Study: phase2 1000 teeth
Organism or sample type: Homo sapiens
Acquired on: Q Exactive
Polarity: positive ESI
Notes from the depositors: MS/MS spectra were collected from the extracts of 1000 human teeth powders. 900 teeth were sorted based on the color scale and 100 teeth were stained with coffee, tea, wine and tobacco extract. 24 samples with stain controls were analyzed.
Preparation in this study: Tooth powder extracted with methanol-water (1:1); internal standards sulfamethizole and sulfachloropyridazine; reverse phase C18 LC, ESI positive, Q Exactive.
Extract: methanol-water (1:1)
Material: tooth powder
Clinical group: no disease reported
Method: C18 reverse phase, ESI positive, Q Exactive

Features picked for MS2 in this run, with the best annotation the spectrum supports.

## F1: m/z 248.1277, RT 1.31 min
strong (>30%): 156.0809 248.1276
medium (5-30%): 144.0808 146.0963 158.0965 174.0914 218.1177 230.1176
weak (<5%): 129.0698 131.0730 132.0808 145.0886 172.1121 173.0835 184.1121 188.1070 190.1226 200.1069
C14H18NO3+; most likely C14H17NO3 as [M+H]+. No structure assigned.
Fragment ions: 248.1276 precursor; 230.1176 C14H16NO2+; 218.1177 C13H16NO2+; 200.1069 C13H14NO+; 190.1226 C12H16NO+; 188.1070 C12H14NO+; 184.1121 C13H14N+; 174.0914 C11H12NO+; 173.0835 C11H11NO+•; 172.1121 C12H14N+; 158.0965 C11H12N+; 156.0809 C11H10N+; 146.0963 C10H12N+; 145.0886 C10H11N+•; 144.0808 C10H10N+; 132.0808 C9H10N+; 129.0698 C10H9+

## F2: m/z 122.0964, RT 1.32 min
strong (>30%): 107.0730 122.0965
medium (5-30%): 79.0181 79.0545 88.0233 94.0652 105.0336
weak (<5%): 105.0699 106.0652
C8H12N+; most likely C8H11N as [M+H]+. No structure assigned.
Fragment ions: 122.0965 precursor; 107.0730 C7H9N+•; 106.0652 C7H8N+; 94.0652 C6H8N+; 79.0545 C6H7+
Structure candidates for C8H11N [M+H]+, most likely first: 2,4-Dimethylaniline, Cc1ccc(N)c(C)c1 (0.13); N,N-Dimethylaniline, CN(C)c1ccccc1 (0.05); 3,4-Dimethylaniline, Cc1ccc(N)cc1C (0.05); not listed (0.77)

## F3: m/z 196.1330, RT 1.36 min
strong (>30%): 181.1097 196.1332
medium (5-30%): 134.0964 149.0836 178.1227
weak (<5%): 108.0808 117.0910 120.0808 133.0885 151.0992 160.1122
Ion formula C11H18NO2+; adduct and structure open.
Fragment ions: 196.1332 precursor; 181.1097 C10H15NO2+•; 178.1227 C11H16NO+; 160.1122 C11H14N+; 149.0836 C9H11NO+•; 134.0964 C9H12N+; 120.0808 C8H10N+; 108.0808 C7H10N+

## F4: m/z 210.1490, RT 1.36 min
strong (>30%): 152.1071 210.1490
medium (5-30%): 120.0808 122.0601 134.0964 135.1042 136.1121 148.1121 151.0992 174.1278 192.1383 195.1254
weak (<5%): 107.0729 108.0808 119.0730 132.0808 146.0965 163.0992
C12H20NO2+; most likely C12H19NO2 as [M+H]+. No structure assigned.
Fragment ions: 210.1490 precursor; 195.1254 C11H17NO2+•; 192.1383 C12H18NO+; 174.1278 C12H16N+; 152.1071 C9H14NO+; 151.0992 C9H13NO+•; 148.1121 C10H14N+; 136.1121 C9H14N+; 135.1042 C9H13N+•; 134.0964 C9H12N+; 132.0808 C9H10N+; 122.0601 C7H8NO+; 120.0808 C8H10N+; 108.0808 C7H10N+

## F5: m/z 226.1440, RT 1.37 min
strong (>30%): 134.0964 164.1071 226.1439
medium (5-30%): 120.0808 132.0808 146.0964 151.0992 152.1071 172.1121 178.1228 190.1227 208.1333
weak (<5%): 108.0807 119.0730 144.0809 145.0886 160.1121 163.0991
C12H20NO3+; most likely C12H19NO3 as [M+H]+. No structure assigned. Likely class: Benzene and substituted derivatives.
Fragment ions: 226.1439 precursor; 208.1333 C12H18NO2+; 190.1227 C12H16NO+; 178.1228 C11H16NO+; 172.1121 C12H14N+; 164.1071 C10H14NO+; 152.1071 C9H14NO+; 151.0992 C9H13NO+•; 146.0964 C10H12N+; 144.0809 C10H10N+; 134.0964 C9H12N+; 132.0808 C9H10N+; 120.0808 C8H10N+

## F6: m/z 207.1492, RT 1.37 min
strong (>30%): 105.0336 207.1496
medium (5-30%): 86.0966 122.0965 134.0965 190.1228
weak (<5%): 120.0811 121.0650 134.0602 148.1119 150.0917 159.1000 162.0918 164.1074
C12H19N2O+; most likely C12H18N2O as [M+H]+. No structure assigned.
Fragment ions: 207.1496 precursor; 190.1228 C12H16NO+; 162.0918 C10H12NO+; 150.0917 C9H12NO+; 134.0965 C9H12N+; 134.0602 C8H8NO+; 122.0965 C8H12N+; 105.0336 C7H5O+; 86.0966 C5H12N+

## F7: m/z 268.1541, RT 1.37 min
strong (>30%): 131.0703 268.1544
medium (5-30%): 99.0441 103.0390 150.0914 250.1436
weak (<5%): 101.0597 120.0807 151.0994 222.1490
Ion formula C14H22NO4+; adduct and structure open.
Fragment ions: 268.1544 precursor; 250.1436 C14H20NO3+; 150.0914 C9H12NO+; 131.0703 C6H11O3+; 103.0390 C4H7O3+; 101.0597 C5H9O2+; 99.0441 C5H7O2+

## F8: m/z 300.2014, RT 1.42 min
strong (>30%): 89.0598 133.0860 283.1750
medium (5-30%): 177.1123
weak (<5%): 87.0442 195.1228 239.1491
[M+NH4]+ of C12H26O7: Hexaethylene glycol, OCCOCCOCCOCCOCCOCCO. Likely class: Organooxygen compounds.
Fragment ions: 283.1750 C12H27O7+; 195.1228 C8H19O5+; 133.0860 C6H13O3+; 89.0598 C4H9O2+
Structure candidates for C12H26O7 [M+NH4]+, most likely first: Hexaethylene glycol, OCCOCCOCCOCCOCCOCCO (0.95); not listed (0.05)

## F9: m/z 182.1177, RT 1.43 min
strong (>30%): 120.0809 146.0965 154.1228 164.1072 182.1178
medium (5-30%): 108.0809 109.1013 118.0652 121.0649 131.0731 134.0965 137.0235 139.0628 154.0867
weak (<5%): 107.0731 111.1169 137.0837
Ion formula C10H16NO2+; adduct and structure open.
Fragment ions: 182.1178 precursor; 164.1072 C10H14NO+; 154.1228 C9H16NO+; 154.0867 C8H12NO2+; 146.0965 C10H12N+; 134.0965 C9H12N+; 121.0649 C8H9O+; 120.0809 C8H10N+; 118.0652 C8H8N+; 109.1013 C8H13+; 108.0809 C7H10N+

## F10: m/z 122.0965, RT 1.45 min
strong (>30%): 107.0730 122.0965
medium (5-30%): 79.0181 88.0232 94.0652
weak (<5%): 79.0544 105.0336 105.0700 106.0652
C8H12N+; most likely C8H11N as [M+H]+. No structure assigned.
Fragment ions: 122.0965 precursor; 107.0730 C7H9N+•; 106.0652 C7H8N+; 94.0652 C6H8N+
Structure candidates for C8H11N [M+H]+, most likely first: 2,4-Dimethylaniline, Cc1ccc(N)c(C)c1 (0.13); 3,4-Dimethylaniline, Cc1ccc(N)cc1C (0.04); 3,5-Xylidine, Cc1cc(C)cc(N)c1 (0.04); not listed (0.79)

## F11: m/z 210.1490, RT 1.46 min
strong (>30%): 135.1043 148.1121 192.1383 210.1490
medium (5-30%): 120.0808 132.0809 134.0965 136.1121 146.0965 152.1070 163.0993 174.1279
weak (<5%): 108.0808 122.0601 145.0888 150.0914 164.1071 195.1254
C12H20NO2+; most likely C12H19NO2 as [M+H]+. No structure assigned.
Fragment ions: 210.1490 precursor; 192.1383 C12H18NO+; 174.1279 C12H16N+; 164.1071 C10H14NO+; 163.0993 C10H13NO+•; 152.1070 C9H14NO+; 150.0914 C9H12NO+; 148.1121 C10H14N+; 146.0965 C10H12N+; 136.1121 C9H14N+; 135.1043 C9H13N+•; 134.0965 C9H12N+; 132.0809 C9H10N+; 122.0601 C7H8NO+; 120.0808 C8H10N+; 108.0808 C7H10N+

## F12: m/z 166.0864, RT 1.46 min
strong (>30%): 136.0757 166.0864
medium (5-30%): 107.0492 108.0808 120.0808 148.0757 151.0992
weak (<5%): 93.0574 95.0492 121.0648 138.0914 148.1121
C9H12NO2+; most likely C9H11NO2 as [M+H]+. No structure assigned.
Fragment ions: 166.0864 precursor; 148.0757 C9H10NO+; 136.0757 C8H10NO+; 120.0808 C8H10N+; 108.0808 C7H10N+; 107.0492 C7H7O+; 95.0492 C6H7O+

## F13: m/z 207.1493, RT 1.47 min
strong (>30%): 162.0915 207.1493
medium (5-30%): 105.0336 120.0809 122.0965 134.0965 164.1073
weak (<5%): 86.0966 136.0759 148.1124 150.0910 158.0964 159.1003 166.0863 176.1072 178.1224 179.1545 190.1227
C12H19N2O+; most likely C12H18N2O as [M+H]+. No structure assigned.
Fragment ions: 207.1493 precursor; 190.1227 C12H16NO+; 179.1545 C11H19N2+; 176.1072 C11H14NO+; 164.1073 C10H14NO+; 162.0915 C10H12NO+; 150.0910 C9H12NO+; 148.1124 C10H14N+; 136.0759 C8H10NO+; 134.0965 C9H12N+; 122.0965 C8H12N+; 120.0809 C8H10N+; 105.0336 C7H5O+; 86.0966 C5H12N+

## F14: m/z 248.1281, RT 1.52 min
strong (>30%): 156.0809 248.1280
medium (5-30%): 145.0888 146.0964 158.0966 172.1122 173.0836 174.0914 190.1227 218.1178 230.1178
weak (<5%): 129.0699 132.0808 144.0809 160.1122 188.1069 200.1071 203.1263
C14H18NO3+; most likely C14H17NO3 as [M+H]+. No structure assigned.
Fragment ions: 248.1280 precursor; 230.1178 C14H16NO2+; 218.1178 C13H16NO2+; 200.1071 C13H14NO+; 190.1227 C12H16NO+; 188.1069 C12H14NO+; 174.0914 C11H12NO+; 173.0836 C11H11NO+•; 172.1122 C12H14N+; 160.1122 C11H14N+; 158.0966 C11H12N+; 156.0809 C11H10N+; 146.0964 C10H12N+; 145.0888 C10H11N+•; 144.0809 C10H10N+; 132.0808 C9H10N+; 129.0699 C10H9+

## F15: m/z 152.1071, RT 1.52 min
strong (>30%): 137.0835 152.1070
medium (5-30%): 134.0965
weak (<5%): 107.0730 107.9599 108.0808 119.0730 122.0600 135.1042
Ion formula C9H14NO+; adduct and structure open.
Fragment ions: 152.1070 precursor; 137.0835 C8H11NO+•; 134.0965 C9H12N+

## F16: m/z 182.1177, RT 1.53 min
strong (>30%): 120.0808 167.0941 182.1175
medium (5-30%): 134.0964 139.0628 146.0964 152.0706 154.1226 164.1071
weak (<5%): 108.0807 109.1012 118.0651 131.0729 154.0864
Ion formula C10H16NO2+; adduct and structure open.
Fragment ions: 182.1175 precursor; 167.0941 C9H13NO2+•; 164.1071 C10H14NO+; 154.1226 C9H16NO+; 154.0864 C8H12NO2+; 152.0706 C8H10NO2+; 146.0964 C10H12N+; 134.0964 C9H12N+; 120.0808 C8H10N+

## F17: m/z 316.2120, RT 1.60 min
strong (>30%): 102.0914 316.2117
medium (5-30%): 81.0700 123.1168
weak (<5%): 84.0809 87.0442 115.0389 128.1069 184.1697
C16H30NO5+; most likely C16H29NO5 as [M+H]+. No structure assigned.
Fragment ions: 316.2117 precursor; 128.1069 C7H14NO+; 123.1168 C9H15+; 115.0389 C5H7O3+; 102.0914 C5H12NO+; 81.0700 C6H9+
Structure candidates for C16H29NO5 [M+H]+, most likely first: COC(=O)CCC(=O)OCCN1C(C)(C)CC(O)CC1(C)C (0.11); CC1(C)CC(OC(=O)CCCC(=O)O)CC(C)(C)N1CCO (in silico) (0.03); COC(=O)CCC(=O)OC1CC(C)(C)N(CCO)C(C)(C)C1 (in silico) (0.03); not listed (0.83)

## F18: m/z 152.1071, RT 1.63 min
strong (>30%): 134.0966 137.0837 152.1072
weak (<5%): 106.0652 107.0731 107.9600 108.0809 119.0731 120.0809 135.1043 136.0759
C9H14NO+; most likely C9H13NO as [M+H]+. No structure assigned.
Fragment ions: 152.1072 precursor; 137.0837 C8H11NO+•; 134.0966 C9H12N+; 108.0809 C7H10N+

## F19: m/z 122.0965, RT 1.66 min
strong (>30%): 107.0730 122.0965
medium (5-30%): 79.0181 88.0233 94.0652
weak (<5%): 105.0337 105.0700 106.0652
C8H12N+; most likely C8H11N as [M+H]+. No structure assigned.
Fragment ions: 122.0965 precursor; 107.0730 C7H9N+•; 106.0652 C7H8N+; 94.0652 C6H8N+
Structure candidates for C8H11N [M+H]+, most likely first: 2,4-Dimethylaniline, Cc1ccc(N)c(C)c1 (0.13); 3,4-Dimethylaniline, Cc1ccc(N)cc1C (0.04); 3,5-Xylidine, Cc1cc(C)cc(N)c1 (0.03); not listed (0.80)

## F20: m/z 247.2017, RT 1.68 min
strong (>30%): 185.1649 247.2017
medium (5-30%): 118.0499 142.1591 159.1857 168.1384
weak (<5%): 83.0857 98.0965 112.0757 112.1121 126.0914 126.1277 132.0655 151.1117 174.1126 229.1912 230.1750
C12H27N2O3+; most likely C12H26N2O3 as [M+H]+. No structure assigned.
Fragment ions: 247.2017 precursor; 230.1750 C12H24NO3+; 229.1912 C12H25N2O2+; 185.1649 C10H21N2O+; 168.1384 C10H18NO+; 159.1857 C9H23N2+; 142.1591 C9H20N+; 132.0655 C5H10NO3+; 118.0499 C4H8NO3+; 112.1121 C7H14N+; 112.0757 C6H10NO+; 98.0965 C6H12N+; 83.0857 C6H11+
Structure candidates for C12H26N2O3 [M+H]+, most likely first: NCCCCCCCCCNC(=O)OCCO (in silico) (0.13); not listed (0.87)

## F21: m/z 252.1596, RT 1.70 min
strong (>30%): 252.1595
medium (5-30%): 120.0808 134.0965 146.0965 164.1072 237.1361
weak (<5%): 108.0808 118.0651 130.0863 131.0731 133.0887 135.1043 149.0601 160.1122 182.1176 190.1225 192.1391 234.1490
C14H22NO3+; most likely C14H21NO3 as [M+H]+. No structure assigned.
Fragment ions: 252.1595 precursor; 237.1361 C13H19NO3+•; 234.1490 C14H20NO2+; 192.1391 C12H18NO+; 182.1176 C10H16NO2+; 164.1072 C10H14NO+; 146.0965 C10H12N+; 135.1043 C9H13N+•; 134.0965 C9H12N+; 130.0863 C6H12NO2+; 120.0808 C8H10N+

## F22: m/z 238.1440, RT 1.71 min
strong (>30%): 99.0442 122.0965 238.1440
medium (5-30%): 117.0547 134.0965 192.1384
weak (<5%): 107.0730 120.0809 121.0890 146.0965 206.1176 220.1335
C13H20NO3+; most likely C13H19NO3 as [M+H]+. No structure assigned.
Fragment ions: 238.1440 precursor; 220.1335 C13H18NO2+; 192.1384 C12H18NO+; 134.0965 C9H12N+; 122.0965 C8H12N+; 121.0890 C8H11N+•; 120.0809 C8H10N+; 117.0547 C5H9O3+; 99.0442 C5H7O2+
Structure candidates for C13H19NO3 [M+H]+, most likely first: 2-(N,4-dimethylanilino)-3-methoxy-2-methylpropanoic acid, COCC(C)(C(=O)O)N(C)c1ccc(C)cc1 (0.21); not listed (0.79)

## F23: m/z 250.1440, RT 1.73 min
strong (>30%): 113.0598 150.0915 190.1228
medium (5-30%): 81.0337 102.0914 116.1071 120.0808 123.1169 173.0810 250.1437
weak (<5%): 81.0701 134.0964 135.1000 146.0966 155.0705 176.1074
Ion formula C14H20NO3+; adduct and structure open.
Fragment ions: 250.1437 precursor; 190.1228 C12H16NO+; 150.0915 C9H12NO+; 123.1169 C9H15+; 120.0808 C8H10N+; 116.1071 C6H14NO+; 113.0598 C6H9O2+; 102.0914 C5H12NO+; 81.0337 C5H5O+

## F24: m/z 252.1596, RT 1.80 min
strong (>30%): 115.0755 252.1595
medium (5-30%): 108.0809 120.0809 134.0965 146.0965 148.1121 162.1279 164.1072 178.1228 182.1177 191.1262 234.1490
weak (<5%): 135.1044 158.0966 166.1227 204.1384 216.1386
C14H22NO3+; most likely C14H21NO3 as [M+H]+. No structure assigned.
Fragment ions: 252.1595 precursor; 234.1490 C14H20NO2+; 216.1386 C14H18NO+; 204.1384 C13H18NO+; 182.1177 C10H16NO2+; 178.1228 C11H16NO+; 166.1227 C10H16NO+; 164.1072 C10H14NO+; 162.1279 C11H16N+; 158.0966 C11H12N+; 148.1121 C10H14N+; 146.0965 C10H12N+; 135.1044 C9H13N+•; 134.0965 C9H12N+; 120.0809 C8H10N+; 115.0755 C6H11O2+; 108.0809 C7H10N+

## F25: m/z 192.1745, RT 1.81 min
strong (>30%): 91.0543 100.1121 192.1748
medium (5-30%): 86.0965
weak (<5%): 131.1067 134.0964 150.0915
Ion formula C13H22N+; adduct and structure open. Likely class: Benzene and substituted derivatives.
Fragment ions: 192.1748 precursor; 100.1121 C6H14N+; 91.0543 C7H7+; 86.0965 C5H12N+

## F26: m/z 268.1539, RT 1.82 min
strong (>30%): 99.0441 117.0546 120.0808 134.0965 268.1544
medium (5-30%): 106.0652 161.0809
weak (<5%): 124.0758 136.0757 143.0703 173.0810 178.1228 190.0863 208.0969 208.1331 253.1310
Best ion formula, uncertain: C14H22NO4+.
Fragment ions: 268.1544 precursor; 178.1228 C11H16NO+; 161.0809 C7H13O4+; 134.0965 C9H12N+; 120.0808 C8H10N+; 117.0546 C5H9O3+; 106.0652 C7H8N+; 99.0441 C5H7O2+

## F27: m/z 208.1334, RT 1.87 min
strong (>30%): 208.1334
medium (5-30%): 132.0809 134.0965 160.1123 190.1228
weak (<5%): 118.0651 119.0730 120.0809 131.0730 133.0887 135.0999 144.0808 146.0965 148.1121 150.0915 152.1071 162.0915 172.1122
Ion formula C12H18NO2+; adduct and structure open.
Fragment ions: 208.1334 precursor; 190.1228 C12H16NO+; 172.1122 C12H14N+; 162.0915 C10H12NO+; 160.1123 C11H14N+; 152.1071 C9H14NO+; 150.0915 C9H12NO+; 148.1121 C10H14N+; 146.0965 C10H12N+; 144.0808 C10H10N+; 134.0965 C9H12N+; 132.0809 C9H10N+; 120.0809 C8H10N+; 118.0651 C8H8N+

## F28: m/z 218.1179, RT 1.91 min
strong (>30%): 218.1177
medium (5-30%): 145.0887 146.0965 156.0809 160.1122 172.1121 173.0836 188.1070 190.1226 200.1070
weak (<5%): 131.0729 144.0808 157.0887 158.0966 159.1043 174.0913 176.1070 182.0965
C13H16NO2+; most likely C13H15NO2 as [M+H]+. No structure assigned.
Fragment ions: 218.1177 precursor; 200.1070 C13H14NO+; 190.1226 C12H16NO+; 188.1070 C12H14NO+; 182.0965 C13H12N+; 176.1070 C11H14NO+; 174.0913 C11H12NO+; 173.0836 C11H11NO+•; 172.1121 C12H14N+; 160.1122 C11H14N+; 158.0966 C11H12N+; 157.0887 C11H11N+•; 156.0809 C11H10N+; 146.0965 C10H12N+; 145.0887 C10H11N+•; 144.0808 C10H10N+; 131.0729 C9H9N+•
Structure candidates for C13H15NO2 [M+H]+, most likely first: CN1C(=CC=O)C(C)(CO)c2ccccc21 (in silico) (0.08); 2-(2-hydroxyethyl)-7-methyl-1H-isoquinoline-1-carbaldehyde, Cc1ccc2c(c1)C(C=O)N(CCO)C=C2 (0.04); not listed (0.88)

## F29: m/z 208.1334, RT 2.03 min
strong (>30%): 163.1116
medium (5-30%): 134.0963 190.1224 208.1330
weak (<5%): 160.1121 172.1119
Ion formula C12H18NO2+; adduct and structure open.
Fragment ions: 208.1330 precursor; 190.1224 C12H16NO+; 163.1116 C11H15O+; 134.0963 C9H12N+
